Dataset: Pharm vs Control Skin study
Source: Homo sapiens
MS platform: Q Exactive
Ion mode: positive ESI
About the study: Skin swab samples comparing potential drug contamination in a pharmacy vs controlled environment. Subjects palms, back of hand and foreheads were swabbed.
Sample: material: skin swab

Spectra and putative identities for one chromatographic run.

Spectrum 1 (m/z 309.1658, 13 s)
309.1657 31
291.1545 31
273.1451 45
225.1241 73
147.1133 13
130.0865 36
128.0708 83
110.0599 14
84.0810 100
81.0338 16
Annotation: [M+H]+ of C12H24N2O7. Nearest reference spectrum fructosyl-lysine, C(CCCC(N)C(=O)O)NCC(=O)C(O)C(O)C(O)CO; the fit is partial, so an isomer is as likely.

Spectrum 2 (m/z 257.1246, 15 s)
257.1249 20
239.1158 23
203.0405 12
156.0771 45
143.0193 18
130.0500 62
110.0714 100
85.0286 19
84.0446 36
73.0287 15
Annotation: Peaks explained: 156.0771 C6H10N3O2+, 130.0500 C5H8NO3+, 110.0714 C5H8N3+, 84.0446 C4H6NO+. Likely formula C10H16N4O4 ([M+H]+, ion C10H17N4O4+). Class: Carboxylic acids and derivatives.
Possible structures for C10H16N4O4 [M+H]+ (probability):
Histidylthreonine, CC(O)C(NC(=O)C(N)Cc1c[nH]cn1)C(=O)O 0.16
Thr-His, CC(O)C(N)C(=O)NC(Cc1cnc[nH]1)C(=O)O 0.13
something else 0.71

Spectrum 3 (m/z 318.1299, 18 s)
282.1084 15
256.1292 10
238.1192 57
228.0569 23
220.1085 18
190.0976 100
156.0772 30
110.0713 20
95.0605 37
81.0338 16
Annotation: Likely formula C12H19N3O7 ([M+H]+, ion C12H20N3O7+).
Possible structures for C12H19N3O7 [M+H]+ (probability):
<small>D</small>-Fructose-<small>L</small>-histidine, O=C(O)C(Cc1cnc[nH]1)NCC(=O)C(O)C(O)C(O)CO 0.20
N-(1-Deoxy-1-fructosyl)histidine, O=C(O)C(Cc1c[nH]cn1)NCC1(O)OC(CO)C(O)C1O 0.12
O=C(O)C(Cc1cnc[nH]1)NCC1(O)OCC(O)C(O)C1O 0.05
something else 0.63

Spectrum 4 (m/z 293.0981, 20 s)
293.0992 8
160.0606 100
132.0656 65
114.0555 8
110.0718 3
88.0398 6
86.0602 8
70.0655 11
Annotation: Assigned ions: 160.0606 C6H10NO4+, 132.0656 C5H10NO3+, 114.0555 C5H8NO2+, 88.0398 C3H6NO2+, 86.0602 C4H8NO+. [M+H]+ of EDTA (C10H16N2O8); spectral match. O=C(O)CN(CCN(CC(=O)O)CC(=O)O)CC(=O)O Regioisomers cannot be ruled out by MS2.

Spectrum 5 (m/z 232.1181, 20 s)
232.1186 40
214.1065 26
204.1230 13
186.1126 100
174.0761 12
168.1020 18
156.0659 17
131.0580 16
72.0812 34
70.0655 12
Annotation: The ion is C10H18NO5+.

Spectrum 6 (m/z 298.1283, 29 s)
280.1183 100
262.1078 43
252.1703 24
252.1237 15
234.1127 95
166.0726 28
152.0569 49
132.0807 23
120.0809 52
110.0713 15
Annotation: Main product ions: 280.1183 C14H18NO5+, 262.1078 C14H16NO4+, 234.1127 C13H16NO3+, 120.0809 C8H10N+. Likely formula C14H19NO6 ([M+H]+, ion C14H20NO6+). Class: Carboxylic acids and derivatives.
Possible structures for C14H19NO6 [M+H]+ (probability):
O=C(O)C(Cc1ccccc1)NCC1(O)OCC(O)C1O 0.24
O=C(O)C(Cc1ccccc1)NCC(=O)C(O)C(O)CO 0.19
something else 0.57

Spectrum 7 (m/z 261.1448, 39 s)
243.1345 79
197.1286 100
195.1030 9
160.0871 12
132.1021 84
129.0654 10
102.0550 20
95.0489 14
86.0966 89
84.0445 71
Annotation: Peaks explained: 197.1286 C10H17N2O2+, 132.1021 C6H14NO2+, 86.0966 C5H12N+. Likely formula C11H20N2O5 ([M+H]+, ion C11H21N2O5+).
Possible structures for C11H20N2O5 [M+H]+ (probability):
glutamylisoleucine, CCC(C)C(NC(=O)C(N)CCC(=O)O)C(=O)O 0.43
Glu-Leu, CC(C)CC(NC(=O)C(N)CCC(=O)O)C(=O)O 0.03
gamma-Glu-Ile, CCC(C)C(NC(=O)CCC(N)C(=O)O)C(=O)O 0.03
something else 0.51

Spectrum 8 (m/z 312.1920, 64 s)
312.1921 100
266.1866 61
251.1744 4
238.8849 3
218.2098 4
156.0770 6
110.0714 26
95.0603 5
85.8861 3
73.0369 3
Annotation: Fragments: 266.1866 C14H24N3O2+, 156.0770 C6H10N3O2+, 110.0714 C5H8N3+, 95.0603 C5H7N2+. Likely formula C15H25N3O4 ([M+H]+, ion C15H26N3O4+).
Possible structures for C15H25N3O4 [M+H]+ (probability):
O=C(CCCCCCCCO)NC(Cc1cnc[nH]1)C(=O)O (in silico) 0.09
CCCCCC1OC(O)CC1n1cnc(CC(N)C(=O)O)c1 0.09
CC(O)CCCCCCC(=O)NC(Cc1cnc[nH]1)C(=O)O (in silico) 0.03
something else 0.79

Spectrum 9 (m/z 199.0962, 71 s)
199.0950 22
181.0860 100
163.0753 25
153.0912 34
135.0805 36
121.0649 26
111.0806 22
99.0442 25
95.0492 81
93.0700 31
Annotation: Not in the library, but it fragments like 7,8-dihydroxy-3,5,7-trimethyl-8,8a-dihydro-1H-isochromen-6(7H)-one (CC1=CC2=C(C)C(=O)C(C)(O)C(O)C2CO1) offset by -26.0157 = -C2H2. Formula C10H14O4, [M+H]+. The formula is firmer than the structure.

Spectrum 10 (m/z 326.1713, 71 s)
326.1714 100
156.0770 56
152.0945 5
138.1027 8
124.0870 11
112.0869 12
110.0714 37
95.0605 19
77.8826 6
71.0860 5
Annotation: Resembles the [M+H]+ spectrum of a known compound (CCC(C)C(C)NC(Cc1cnc[nH]1)C(=O)O, m/z 240.1707); the precursor differs by +C3H2O3. Ion C15H24N3O5+, neutral C15H23N3O5. Treat the relationship as a lead only.

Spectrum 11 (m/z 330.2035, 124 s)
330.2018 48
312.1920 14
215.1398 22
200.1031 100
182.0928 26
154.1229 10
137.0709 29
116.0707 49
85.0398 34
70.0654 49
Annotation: Fragment formulas: 200.1031 C8H14N3O3+, 70.0654 C4H8N+. The ion is C15H28N3O5+. Class: Carboxylic acids and derivatives.

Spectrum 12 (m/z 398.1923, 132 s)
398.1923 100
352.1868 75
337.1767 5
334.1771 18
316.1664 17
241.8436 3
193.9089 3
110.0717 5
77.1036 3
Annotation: Ion formula probably C18H28N3O7+.
